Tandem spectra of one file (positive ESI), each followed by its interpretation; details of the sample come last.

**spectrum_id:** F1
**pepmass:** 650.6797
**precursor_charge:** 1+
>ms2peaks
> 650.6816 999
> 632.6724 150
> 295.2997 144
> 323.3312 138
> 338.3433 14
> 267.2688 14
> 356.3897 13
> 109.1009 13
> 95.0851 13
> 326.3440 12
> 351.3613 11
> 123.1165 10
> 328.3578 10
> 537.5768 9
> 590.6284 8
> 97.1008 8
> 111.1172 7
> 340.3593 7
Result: Ion formula probably C43H88NO2+. Estimated probability 0.61. It comes off at 68.5 min.
Peak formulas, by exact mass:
  95.0851 C7H11+
  97.1008 C7H13+
  109.1009 C8H13+
  111.1172 C8H15+
  123.1165 C9H15+
  267.2688 C18H35O+
  295.2997 C20H39O+
  323.3312 C22H43O+
  328.3578 C21H46NO+
  351.3613 C24H47O+
  356.3897 C23H50NO+
  632.6724 C43H86NO+ (loss of H2O)
  650.6816 precursor

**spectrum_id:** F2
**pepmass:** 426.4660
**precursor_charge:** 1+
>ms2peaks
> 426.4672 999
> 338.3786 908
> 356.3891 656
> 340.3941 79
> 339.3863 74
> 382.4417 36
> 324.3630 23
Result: Composition C28H60NO+; not identified further. Class: Organonitrogen compounds. Estimated probability 0.98. It comes off at 69.0 min.
Peak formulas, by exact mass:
  338.3786 C23H48N+ (loss of C5H12O)
  340.3941 C23H50N+ (loss of C5H10O)
  356.3891 C23H50NO+ (loss of C5H10)
  426.4672 precursor

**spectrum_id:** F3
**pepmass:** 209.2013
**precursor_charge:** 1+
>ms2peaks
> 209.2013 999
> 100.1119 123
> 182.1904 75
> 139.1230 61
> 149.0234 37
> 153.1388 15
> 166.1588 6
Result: Ion C13H25N2+, likely [M+H]+ of C13H24N2; structure open. Estimated probability 0.81. It comes off at 70.7 min.
Peak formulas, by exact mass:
  100.1119 C6H14N+
  139.1230 C8H15N2+ (loss of C5H10)
  153.1388 C9H17N2+ (loss of C4H8)
  166.1588 C11H20N+ (loss of C2H5N)
  182.1904 C12H24N+ (loss of HCN)
  209.2013 precursor

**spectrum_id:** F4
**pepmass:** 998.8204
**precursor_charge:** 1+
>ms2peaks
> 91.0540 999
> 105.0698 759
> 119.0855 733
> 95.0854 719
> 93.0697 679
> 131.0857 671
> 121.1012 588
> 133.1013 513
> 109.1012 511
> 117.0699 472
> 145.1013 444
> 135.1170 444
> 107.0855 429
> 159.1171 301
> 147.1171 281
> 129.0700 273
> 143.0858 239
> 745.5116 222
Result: Ion formula probably C65H108NO6+. It comes off at 70.8 min.
Peak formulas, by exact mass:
  91.0540 C7H7+
  93.0697 C7H9+
  95.0854 C7H11+
  105.0698 C8H9+
  107.0855 C8H11+
  109.1012 C8H13+
  117.0699 C9H9+
  119.0855 C9H11+
  121.1012 C9H13+
  129.0700 C10H9+
  131.0857 C10H11+
  133.1013 C10H13+
  135.1170 C10H15+
  143.0858 C11H11+
  145.1013 C11H13+
  147.1171 C11H15+
  159.1171 C12H15+

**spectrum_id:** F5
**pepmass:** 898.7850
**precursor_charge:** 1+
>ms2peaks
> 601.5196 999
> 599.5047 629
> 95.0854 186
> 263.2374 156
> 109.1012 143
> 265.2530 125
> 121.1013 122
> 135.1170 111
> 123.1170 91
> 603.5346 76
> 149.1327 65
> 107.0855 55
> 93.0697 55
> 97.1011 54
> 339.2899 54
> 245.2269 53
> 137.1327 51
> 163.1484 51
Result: triacylglycerol; TG 54:5; C57H100O6; [M+NH4]+. It comes off at 71.0 min.
Peak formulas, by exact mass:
  93.0697 C7H9+
  95.0854 C7H11+
  97.1011 C7H13+
  107.0855 C8H11+
  109.1012 C8H13+
  121.1013 C9H13+
  123.1170 C9H15+
  135.1170 C10H15+
  137.1327 C10H17+
  149.1327 C11H17+
  163.1484 C12H19+
  245.2269 C18H29+
  263.2374 C18H31O+
  265.2530 C18H33O+
  339.2899 C21H39O3+
  599.5047 C39H67O4+
  601.5196 C39H69O4+
  603.5346 C39H71O4+

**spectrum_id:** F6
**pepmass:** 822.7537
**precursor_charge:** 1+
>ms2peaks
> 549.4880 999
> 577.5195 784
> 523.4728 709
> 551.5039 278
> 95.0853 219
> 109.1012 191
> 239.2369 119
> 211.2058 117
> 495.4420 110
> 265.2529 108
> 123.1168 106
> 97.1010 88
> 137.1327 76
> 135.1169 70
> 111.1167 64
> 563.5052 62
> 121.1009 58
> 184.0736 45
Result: [M+NH4]+ of TG 48:1, C51H96O6 (rule-based lipid annotation). It comes off at 71.2 min.
Peak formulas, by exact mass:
  95.0853 C7H11+
  97.1010 C7H13+
  109.1012 C8H13+
  111.1167 C8H15+
  121.1009 C9H13+
  123.1168 C9H15+
  135.1169 C10H15+
  137.1327 C10H17+
  211.2058 C14H27O+
  239.2369 C16H31O+
  265.2529 C18H33O+
  495.4420 C31H59O4+
  523.4728 C33H63O4+
  549.4880 C35H65O4+
  551.5039 C35H67O4+
  563.5052 C36H67O4+
  577.5195 C37H69O4+

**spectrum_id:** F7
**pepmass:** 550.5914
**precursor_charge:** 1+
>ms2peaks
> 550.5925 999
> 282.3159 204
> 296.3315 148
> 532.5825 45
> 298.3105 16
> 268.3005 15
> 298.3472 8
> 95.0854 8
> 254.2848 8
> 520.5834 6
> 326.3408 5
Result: Composition C37H76NO+; not identified further. Estimated probability 0.93. It comes off at 71.6 min.
Peak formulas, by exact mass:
  268.3005 C18H38N+
  282.3159 C19H40N+
  296.3315 C20H42N+
  298.3105 C19H40NO+
  298.3472 C20H44N+
  532.5825 C37H74N+ (loss of H2O)
  550.5925 precursor

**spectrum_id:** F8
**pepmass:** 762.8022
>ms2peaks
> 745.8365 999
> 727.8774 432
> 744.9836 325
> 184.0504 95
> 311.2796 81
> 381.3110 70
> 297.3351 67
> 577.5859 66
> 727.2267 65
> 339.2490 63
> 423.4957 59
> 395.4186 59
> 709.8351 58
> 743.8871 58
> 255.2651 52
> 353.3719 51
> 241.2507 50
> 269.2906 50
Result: Not annotated. It comes off at 71.7 min.

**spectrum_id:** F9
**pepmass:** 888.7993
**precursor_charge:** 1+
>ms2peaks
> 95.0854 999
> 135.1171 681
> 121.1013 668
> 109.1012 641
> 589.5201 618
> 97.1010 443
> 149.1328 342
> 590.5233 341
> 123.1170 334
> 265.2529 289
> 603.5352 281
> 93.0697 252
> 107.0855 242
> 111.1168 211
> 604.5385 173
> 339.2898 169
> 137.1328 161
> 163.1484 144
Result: Level 3: TG 53:3 | C56H102O6 | [M+NH4]+. It comes off at 71.8 min.
Peak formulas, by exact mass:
  93.0697 C7H9+
  95.0854 C7H11+
  97.1010 C7H13+
  107.0855 C8H11+
  109.1012 C8H13+
  111.1168 C8H15+
  121.1013 C9H13+
  123.1170 C9H15+
  135.1171 C10H15+
  137.1328 C10H17+
  149.1328 C11H17+
  163.1484 C12H19+
  265.2529 C18H33O+
  339.2898 C21H39O3+
  589.5201 C38H69O4+
  603.5352 C39H71O4+

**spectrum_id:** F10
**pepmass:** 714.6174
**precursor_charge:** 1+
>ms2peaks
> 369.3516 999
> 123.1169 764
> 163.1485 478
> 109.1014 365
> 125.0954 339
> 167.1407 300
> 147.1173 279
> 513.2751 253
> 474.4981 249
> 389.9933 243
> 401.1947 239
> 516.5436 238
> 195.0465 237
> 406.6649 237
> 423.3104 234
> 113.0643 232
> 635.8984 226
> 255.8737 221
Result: [M+NH4]+ of CE 22:6, C49H76O2 (rule-based lipid annotation). It comes off at 72.4 min.
Peak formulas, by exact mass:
  109.1014 C8H13+
  123.1169 C9H15+
  125.0954 C8H13O+
  147.1173 C11H15+
  163.1485 C12H19+
  369.3516 C27H45+

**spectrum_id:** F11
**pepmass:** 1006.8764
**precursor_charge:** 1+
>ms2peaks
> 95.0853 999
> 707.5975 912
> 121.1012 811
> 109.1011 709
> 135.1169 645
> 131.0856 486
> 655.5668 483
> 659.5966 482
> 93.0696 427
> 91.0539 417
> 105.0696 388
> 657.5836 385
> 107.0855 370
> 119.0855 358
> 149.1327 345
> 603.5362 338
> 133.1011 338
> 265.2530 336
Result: triacylglycerol; TG 62:7; C65H112O6; [M+NH4]+. It comes off at 72.7 min.
Peak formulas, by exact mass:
  91.0539 C7H7+
  93.0696 C7H9+
  95.0853 C7H11+
  105.0696 C8H9+
  107.0855 C8H11+
  109.1011 C8H13+
  119.0855 C9H11+
  121.1012 C9H13+
  131.0856 C10H11+
  133.1011 C10H13+
  135.1169 C10H15+
  149.1327 C11H17+
  265.2530 C18H33O+
  603.5362 C39H71O4+
  655.5668 C43H75O4+
  657.5836 C43H77O4+
  659.5966 C43H79O4+
  707.5975 C47H79O4+

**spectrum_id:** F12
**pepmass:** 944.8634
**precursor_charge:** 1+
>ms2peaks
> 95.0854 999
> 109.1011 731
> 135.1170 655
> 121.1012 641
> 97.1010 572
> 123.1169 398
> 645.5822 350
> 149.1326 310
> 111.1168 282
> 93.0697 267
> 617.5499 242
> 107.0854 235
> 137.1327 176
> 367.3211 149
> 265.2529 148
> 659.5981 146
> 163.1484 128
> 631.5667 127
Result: [M+NH4]+ of TG 57:3, C60H110O6 (rule-based lipid annotation). It comes off at 73.2 min.
Peak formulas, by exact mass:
  93.0697 C7H9+
  95.0854 C7H11+
  97.1010 C7H13+
  107.0854 C8H11+
  109.1011 C8H13+
  111.1168 C8H15+
  121.1012 C9H13+
  123.1169 C9H15+
  135.1170 C10H15+
  137.1327 C10H17+
  149.1326 C11H17+
  163.1484 C12H19+
  265.2529 C18H33O+
  367.3211 C23H43O3+
  617.5499 C40H73O4+
  631.5667 C41H75O4+
  645.5822 C42H77O4+
  659.5981 C43H79O4+

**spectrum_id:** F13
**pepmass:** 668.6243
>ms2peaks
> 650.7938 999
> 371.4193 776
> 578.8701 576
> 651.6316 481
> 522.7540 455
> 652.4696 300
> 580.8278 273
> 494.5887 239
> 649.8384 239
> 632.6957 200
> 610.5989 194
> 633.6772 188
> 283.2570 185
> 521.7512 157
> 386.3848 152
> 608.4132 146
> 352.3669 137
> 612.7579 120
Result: Unknown. It comes off at 73.4 min.

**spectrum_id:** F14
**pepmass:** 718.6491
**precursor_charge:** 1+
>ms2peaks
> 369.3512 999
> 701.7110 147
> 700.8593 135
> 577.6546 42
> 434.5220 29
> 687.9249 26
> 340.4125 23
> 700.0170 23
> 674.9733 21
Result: cholesteryl ester; CE 22:4; C49H80O2; [M+NH4]+. It comes off at 73.5 min.
Peak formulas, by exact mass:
  369.3512 C27H45+

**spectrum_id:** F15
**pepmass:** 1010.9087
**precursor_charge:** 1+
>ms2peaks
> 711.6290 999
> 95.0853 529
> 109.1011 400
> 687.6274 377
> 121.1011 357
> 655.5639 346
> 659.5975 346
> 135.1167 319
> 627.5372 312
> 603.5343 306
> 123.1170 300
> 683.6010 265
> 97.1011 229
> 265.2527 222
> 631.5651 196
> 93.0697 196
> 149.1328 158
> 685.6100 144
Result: Lipid: TG 62:5 (C65H116O6, [M+NH4]+). It comes off at 73.5 min.
Peak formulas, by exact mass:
  93.0697 C7H9+
  95.0853 C7H11+
  97.1011 C7H13+
  109.1011 C8H13+
  121.1011 C9H13+
  123.1170 C9H15+
  135.1167 C10H15+
  149.1328 C11H17+
  265.2527 C18H33O+
  603.5343 C39H71O4+
  627.5372 C41H71O4+
  631.5651 C41H75O4+
  655.5639 C43H75O4+
  659.5975 C43H79O4+
  687.6274 C45H83O4+
  711.6290 C47H83O4+

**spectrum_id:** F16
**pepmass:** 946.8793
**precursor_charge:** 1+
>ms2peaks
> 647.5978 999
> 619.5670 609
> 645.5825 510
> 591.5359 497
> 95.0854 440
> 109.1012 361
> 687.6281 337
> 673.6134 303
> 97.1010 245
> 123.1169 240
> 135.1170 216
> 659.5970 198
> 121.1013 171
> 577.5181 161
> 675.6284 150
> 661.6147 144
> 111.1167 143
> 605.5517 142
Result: Lipid: TG 57:2 (C60H112O6, [M+NH4]+). It comes off at 73.7 min.
Peak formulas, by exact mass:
  95.0854 C7H11+
  97.1010 C7H13+
  109.1012 C8H13+
  111.1167 C8H15+
  121.1013 C9H13+
  123.1169 C9H15+
  135.1170 C10H15+
  577.5181 C37H69O4+
  591.5359 C38H71O4+
  605.5517 C39H73O4+
  619.5670 C40H75O4+
  645.5825 C42H77O4+
  647.5978 C42H79O4+
  659.5970 C43H79O4+
  661.6147 C43H81O4+
  673.6134 C44H81O4+
  675.6284 C44H83O4+
  687.6281 C45H83O4+

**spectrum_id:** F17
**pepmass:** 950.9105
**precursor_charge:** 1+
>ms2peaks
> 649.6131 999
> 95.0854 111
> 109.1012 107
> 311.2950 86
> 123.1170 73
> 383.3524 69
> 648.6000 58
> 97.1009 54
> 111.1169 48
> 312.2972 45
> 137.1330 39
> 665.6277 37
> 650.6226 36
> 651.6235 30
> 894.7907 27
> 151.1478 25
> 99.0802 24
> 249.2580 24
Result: Ion formula probably C60H120NO6+. It comes off at 73.8 min.
Peak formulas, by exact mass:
  95.0854 C7H11+
  97.1009 C7H13+
  109.1012 C8H13+
  111.1169 C8H15+
  123.1170 C9H15+
  311.2950 C20H39O2+
  383.3524 C24H47O3+
  649.6131 C42H81O4+

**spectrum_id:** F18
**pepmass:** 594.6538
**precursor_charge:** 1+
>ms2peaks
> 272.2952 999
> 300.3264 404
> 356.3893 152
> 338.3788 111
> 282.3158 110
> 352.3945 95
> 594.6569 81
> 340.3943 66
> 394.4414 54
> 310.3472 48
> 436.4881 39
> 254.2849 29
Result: Composition C40H84NO+; not identified further. Class: Organonitrogen compounds. Estimated probability 0.97. It comes off at 74.1 min.
Peak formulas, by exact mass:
  272.2952 C17H38NO+
  282.3158 C19H40N+
  300.3264 C19H42NO+
  310.3472 C21H44N+
  338.3788 C23H48N+
  340.3943 C23H50N+
  352.3945 C24H50N+
  356.3893 C23H50NO+
  394.4414 C27H56N+
  594.6569 precursor

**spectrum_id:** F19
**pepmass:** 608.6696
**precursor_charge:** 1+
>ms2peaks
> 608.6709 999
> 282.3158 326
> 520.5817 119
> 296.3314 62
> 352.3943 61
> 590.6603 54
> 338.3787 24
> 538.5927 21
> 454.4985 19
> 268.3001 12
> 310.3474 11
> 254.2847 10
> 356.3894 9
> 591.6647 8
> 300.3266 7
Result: Composition C41H86NO+; not identified further. Estimated probability 0.98. It comes off at 75.4 min.
Peak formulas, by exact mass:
  282.3158 C19H40N+
  296.3314 C20H42N+
  338.3787 C23H48N+
  352.3943 C24H50N+
  454.4985 C30H64NO+
  520.5817 C36H74N+ (loss of C5H12O)
  538.5927 C36H76NO+ (loss of C5H10)
  590.6603 C41H84N+ (loss of H2O)
  608.6709 precursor

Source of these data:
Source: Homo sapiens
Acquired on: LTQ Orbitrap Velos
Method: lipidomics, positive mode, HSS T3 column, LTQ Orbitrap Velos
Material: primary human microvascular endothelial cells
Extract: MPLEx chloroform phase (lipids)
Time: 24 h
Treatment: mock infection
Dataset: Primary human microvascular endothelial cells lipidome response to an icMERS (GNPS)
Keywords: omics, lipidomics, MERS-CoV
